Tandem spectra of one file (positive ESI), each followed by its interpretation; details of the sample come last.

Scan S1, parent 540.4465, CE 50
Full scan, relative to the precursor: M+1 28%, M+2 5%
69.0694   8 C5H9+, 71.0854   46 C5H11+, 85.1013   23 C6H13+,
87.0441   8 C4H7O2+, 89.0597   100, 102.0926   10,
133.0863   30, 272.1441   18, 340.3214   8
What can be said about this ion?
Likely formula C28H58O8 ([M+NH4]+, ion C28H62NO8+). Estimated probability 0.92. Observed at 44 s.
Chance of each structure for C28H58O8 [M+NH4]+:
- 0.53 CCCCCCCCCCCCCCOCCOCCOCCOCCOCCOCCOCCO
- 0.47 something else

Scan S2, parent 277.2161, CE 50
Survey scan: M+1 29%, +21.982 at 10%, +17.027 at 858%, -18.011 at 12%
55.0541   55 C4H7+, 57.0698   74 C4H9+, 67.0542   100 C5H7+,
69.0698   55 C5H9+, 79.0542   67 C6H7+, 81.0699   73 C6H9+,
91.0540   63 C7H7+, 93.0700   85 C7H9+, 95.0490   74 C6H7O+,
95.0858   58 C7H11+, 105.0700   41 C8H9+, 107.0859   35 C8H11+,
119.0856   34 C9H11+, 179.1433   34 C12H19O+ (loss of C6H10O)
Annotation?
The ion is best explained as C18H29O2+. Observed at 48 s.

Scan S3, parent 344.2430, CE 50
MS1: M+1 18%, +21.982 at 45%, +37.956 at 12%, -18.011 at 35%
55.0542   45 C4H7+, 67.0541   44 C5H7+, 81.0700   25 C6H9+,
83.0852   42 C6H11+, 86.0964   100 C5H12N+, 91.0547   22 C7H7+,
95.0855   52 C7H11+, 109.1008   43 C8H13+, 172.1344   29,
185.1627   24, 252.9221   23
Identity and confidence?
Likely formula C18H33NO5 ([M+H]+, ion C18H34NO5+). Estimated probability 0.79. Observed at 48 s.

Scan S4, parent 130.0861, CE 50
56.0495   8 C3H6N+ (loss of C3H6O2), 84.0443   100 C4H6NO+ (loss of C2H6O), 84.0807   77 C5H10N+ (loss of CH2O2),
130.0862   17 precursor
Annotation?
[M+H]+ of C6H11NO2. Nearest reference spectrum Pipecolic acid, O=C(O)C1CCCCN1; the fit is partial, so an isomer is as likely. Observed at 8 s.

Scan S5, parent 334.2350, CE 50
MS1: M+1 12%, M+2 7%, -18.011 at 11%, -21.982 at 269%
57.0697   14 C4H9+, 58.0651   9 C3H8N+, 59.0686   8,
71.0857   10 C5H11+, 72.0805   7 C4H10N+, 89.0599   12,
91.0542   24 C7H7+, 92.0578   19, 139.9594   7,
144.0098   7, 175.1304   9, 189.1467   12,
334.2354   100 precursor
Identity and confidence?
Composition C18H33NNaO3+; not identified further. This ion alone may not settle the call. Estimated probability 0.98. Observed at 46 s.

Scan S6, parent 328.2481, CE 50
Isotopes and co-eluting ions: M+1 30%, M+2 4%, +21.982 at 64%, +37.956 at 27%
55.0541   65 C4H7+, 57.0699   100 C4H9+, 58.0652   70 C3H8N+,
67.0542   59 C5H7+, 69.0701   40 C5H9+, 70.0652   92 C4H8N+,
81.0700   70 C6H9+, 95.0850   62 C7H11+, 114.0553   76 C5H8NO2+,
154.1242   38, 168.1015   54 C9H14NO2+, 186.2240   49,
187.2239   83, 320.6646   39
What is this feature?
Composition C18H34NO4+; not identified further. Estimated probability 1.00. Observed at 48 s.
Chance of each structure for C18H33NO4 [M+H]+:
- 0.26 10-nitrooleic acid, CCCCCCCCC(=CCCCCCCCC(=O)O)[N+](=O)[O-]
- 0.07 9-nitrooctadecenoic acid, CCCCCCCCC=C(CCCCCCCC(=O)O)[N+](=O)[O-]
- 0.67 something else

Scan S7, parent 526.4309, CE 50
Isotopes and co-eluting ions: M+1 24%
57.0697   24 C4H9+, 58.9983   12, 71.0856   33 C5H11+,
85.1012   15 C6H13+, 87.9621   13, 89.0596   100,
106.8830   12, 133.0859   43, 160.9007   12,
227.2008   36 C14H27O2+, 330.3859   12
Annotation?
Likely formula C27H56O8 ([M+NH4]+, ion C27H60NO8+). Estimated probability 0.93. Observed at 46 s.
Chance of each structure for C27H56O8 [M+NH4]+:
- 0.45 CCCCCCCCCCCCCOCCOCCOCCOCCOCCOCCOCCO
- 0.08 CC(C)CCCCCCCCCCOCCOCCOCCOCCOCCOCCOCCO
- 0.04 CCCCCCCCCCCOCCOCCOCCOCCOCCOCCOCCOCC (in silico)
- 0.03 CCCCCCCCCCCCOCC(C)OCCOCCOCCOCCOCCOCCO
- 0.40 something else

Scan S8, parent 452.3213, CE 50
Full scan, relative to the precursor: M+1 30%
55.0543   21 C4H7+, 57.0699   45 C4H9+, 71.0856   18 C5H11+,
89.0597   100 C4H9O2+, 111.0444   19 C6H7O2+, 155.0703   57 C8H11O3+,
163.1332   12 C8H19O3+, 249.9485   10
Best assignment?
Composition C22H46NO8+; not identified further. Estimated probability 1.00. Observed at 42 s.

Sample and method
Organism: Escherichia coli
Instrument: Thermo Orbitrap Exploris 240
Strain: clinical isolate
Material: culture supernatant
Time: 2 h
Treatment: untreated growth control
Sample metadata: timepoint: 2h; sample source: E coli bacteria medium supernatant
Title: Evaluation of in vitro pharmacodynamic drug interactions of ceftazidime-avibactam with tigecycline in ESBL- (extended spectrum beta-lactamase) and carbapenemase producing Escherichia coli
